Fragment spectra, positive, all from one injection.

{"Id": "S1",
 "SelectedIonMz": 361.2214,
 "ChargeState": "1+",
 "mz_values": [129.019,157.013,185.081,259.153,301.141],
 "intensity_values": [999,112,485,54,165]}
Tributyl citrate, C18H32O7, [M+H]+, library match (level 2). SMILES C(CC)COC(=O)CC(O)(CC(=O)OCCCC)C(=O)OCCCC. Belongs to Organic acids and derivatives / Carboxylic acids and derivatives. Eluted at 652 s.
Peak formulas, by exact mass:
- 185.081 C9H13O4+
- 157.013 C6H5O5+
- 129.019 C5H5O4+

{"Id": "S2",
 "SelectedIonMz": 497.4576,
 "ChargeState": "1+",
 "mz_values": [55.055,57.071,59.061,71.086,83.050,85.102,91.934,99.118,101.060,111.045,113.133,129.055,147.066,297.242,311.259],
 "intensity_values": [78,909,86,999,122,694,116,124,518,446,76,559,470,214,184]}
The ion is C31H61O4+. Class: Fatty Acyls. Eluted at 652 s.
Peak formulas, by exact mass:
- 311.259 C19H35O3+
- 297.242 C18H33O3+
- 147.066 C6H11O4+
- 129.055 C6H9O3+
- 113.133 C8H17+
- 111.045 C6H7O2+
- 101.060 C5H9O2+
- 99.118 C7H15+
- 85.102 C6H13+
- 83.050 C5H7O+
- 71.086 C5H11+
- 57.071 C4H9+
- 55.055 C4H7+

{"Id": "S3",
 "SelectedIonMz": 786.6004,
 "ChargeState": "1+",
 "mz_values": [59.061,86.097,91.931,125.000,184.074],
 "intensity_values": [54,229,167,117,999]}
Lipid: PC 36:2 (C44H84NO8P, [M+H]+). Only the total of carbons and double bonds is known. Eluted at 653 s.
Peak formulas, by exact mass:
- 184.074 C5H15NO4P+
- 125.000 C2H6O4P+
- 86.097 C5H12N+

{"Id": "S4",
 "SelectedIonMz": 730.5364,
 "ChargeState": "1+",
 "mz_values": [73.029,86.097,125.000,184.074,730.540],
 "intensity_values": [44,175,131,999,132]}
Lipid: PC 32:2 (C40H76NO8P, [M+H]+). Eluted at 653 s.
Peak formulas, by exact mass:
- 730.540 precursor
- 184.074 C5H15NO4P+
- 125.000 C2H6O4P+
- 86.097 C5H12N+
- 73.029 C3H5O2+

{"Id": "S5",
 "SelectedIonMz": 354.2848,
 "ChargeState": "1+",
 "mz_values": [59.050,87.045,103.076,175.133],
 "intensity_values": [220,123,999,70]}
Likely formula C17H36O6 ([M+NH4]+, ion C17H40NO6+). Class: Organooxygen compounds. Eluted at 653 s.
Peak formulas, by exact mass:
- 175.133 C9H19O3+
- 103.076 C5H11O2+
- 87.045 C4H7O2+
- 59.050 C3H7O+
Possible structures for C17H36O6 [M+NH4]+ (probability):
- CCCCOCCOCCOCOCCOCCOCCCC: 0.42
- not listed: 0.58

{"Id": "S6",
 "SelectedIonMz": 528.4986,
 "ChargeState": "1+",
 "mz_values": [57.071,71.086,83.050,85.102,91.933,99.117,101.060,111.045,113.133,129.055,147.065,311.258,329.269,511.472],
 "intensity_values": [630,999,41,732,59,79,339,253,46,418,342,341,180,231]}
Likely formula C32H62O4 ([M+NH4]+, ion C32H66NO4+). Class: Fatty Acyls. Eluted at 653 s.
Peak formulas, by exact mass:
- 511.472 C32H63O4+ (loss of NH3)
- 329.269 C19H37O4+
- 147.065 C6H11O4+
- 129.055 C6H9O3+
- 113.133 C8H17+
- 111.045 C6H7O2+
- 101.060 C5H9O2+
- 99.117 C7H15+
- 85.102 C6H13+
- 83.050 C5H7O+
- 71.086 C5H11+
- 57.071 C4H9+
Possible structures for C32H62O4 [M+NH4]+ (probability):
- bis(11-methyldodecyl) hexanedioate, CC(C)CCCCCCCCCCOC(=O)CCCCC(=O)OCCCCCCCCCCC(C)C: 0.23
- ditridecyl hexanedioate, CCCCCCCCCCCCCOC(=O)CCCCC(=O)OCCCCCCCCCCCCC: 0.06
- bis(3-butylnonyl) hexanedioate, CCCCCCC(CCCC)CCOC(=O)CCCCC(=O)OCCC(CCCC)CCCCCC: 0.05
- not listed: 0.66

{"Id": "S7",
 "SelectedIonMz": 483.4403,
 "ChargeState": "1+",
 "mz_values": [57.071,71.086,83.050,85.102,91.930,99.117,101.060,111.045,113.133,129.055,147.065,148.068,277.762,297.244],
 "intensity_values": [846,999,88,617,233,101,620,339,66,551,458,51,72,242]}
Likely formula C30H58O4 ([M+H]+, ion C30H59O4+). Class: Fatty Acyls. Eluted at 654 s.
Peak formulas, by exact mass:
- 297.244 C18H33O3+
- 147.065 C6H11O4+
- 129.055 C6H9O3+
- 113.133 C8H17+
- 111.045 C6H7O2+
- 101.060 C5H9O2+
- 99.117 C7H15+
- 85.102 C6H13+
- 83.050 C5H7O+
- 71.086 C5H11+
- 57.071 C4H9+
Possible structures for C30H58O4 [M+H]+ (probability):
- bis(10-methylundecyl) hexanedioate, CC(C)CCCCCCCCCOC(=O)CCCCC(=O)OCCCCCCCCCC(C)C: 0.24
- didodecyl hexanedioate, CCCCCCCCCCCCOC(=O)CCCCC(=O)OCCCCCCCCCCCC: 0.09
- bis(2-ethyldecyl) hexanedioate, CCCCCCCCC(CC)COC(=O)CCCCC(=O)OCC(CC)CCCCCCCC: 0.05
- bis(2-butyloctyl) hexanedioate, CCCCCCC(CCCC)COC(=O)CCCCC(=O)OCC(CCCC)CCCCCC: 0.04
- not listed: 0.58

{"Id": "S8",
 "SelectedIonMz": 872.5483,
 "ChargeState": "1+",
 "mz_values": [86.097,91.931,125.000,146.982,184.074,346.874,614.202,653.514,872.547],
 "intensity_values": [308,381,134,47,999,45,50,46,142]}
Not annotated. Eluted at 654 s.

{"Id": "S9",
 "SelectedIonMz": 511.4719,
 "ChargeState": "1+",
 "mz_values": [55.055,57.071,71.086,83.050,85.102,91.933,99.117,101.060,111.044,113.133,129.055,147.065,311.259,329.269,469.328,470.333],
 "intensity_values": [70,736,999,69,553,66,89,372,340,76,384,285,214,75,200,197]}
The ion is C32H63O4+. Class: Fatty Acyls. Eluted at 655 s.
Peak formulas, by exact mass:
- 329.269 C19H37O4+
- 311.259 C19H35O3+
- 147.065 C6H11O4+
- 129.055 C6H9O3+
- 113.133 C8H17+
- 111.044 C6H7O2+
- 101.060 C5H9O2+
- 99.117 C7H15+
- 85.102 C6H13+
- 83.050 C5H7O+
- 71.086 C5H11+
- 57.071 C4H9+
- 55.055 C4H7+

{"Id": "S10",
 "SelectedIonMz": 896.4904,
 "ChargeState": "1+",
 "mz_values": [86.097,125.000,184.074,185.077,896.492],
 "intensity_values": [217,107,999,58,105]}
Not annotated. Eluted at 657 s.

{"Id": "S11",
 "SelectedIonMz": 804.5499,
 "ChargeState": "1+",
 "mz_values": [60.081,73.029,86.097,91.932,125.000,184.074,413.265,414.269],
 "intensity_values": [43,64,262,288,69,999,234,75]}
[M+H]+ of PC 38:7, C46H78NO8P (rule-based lipid annotation). Eluted at 657 s.
Peak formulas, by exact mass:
- 184.074 C5H15NO4P+
- 125.000 C2H6O4P+
- 86.097 C5H12N+
- 73.029 C3H5O2+
- 60.081 C3H10N+

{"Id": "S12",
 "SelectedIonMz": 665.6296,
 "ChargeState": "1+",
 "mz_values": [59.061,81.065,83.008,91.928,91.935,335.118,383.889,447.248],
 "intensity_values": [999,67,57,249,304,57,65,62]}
Unknown. Eluted at 659 s.

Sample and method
Organism or sample type: Homo sapiens
MS platform: Q-Exactive
Preparation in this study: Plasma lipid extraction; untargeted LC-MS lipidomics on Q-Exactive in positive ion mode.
Clinical group: early-stage lung cancer
Material: plasma
Method: positive mode LC-MS, Q-Exactive
Dataset: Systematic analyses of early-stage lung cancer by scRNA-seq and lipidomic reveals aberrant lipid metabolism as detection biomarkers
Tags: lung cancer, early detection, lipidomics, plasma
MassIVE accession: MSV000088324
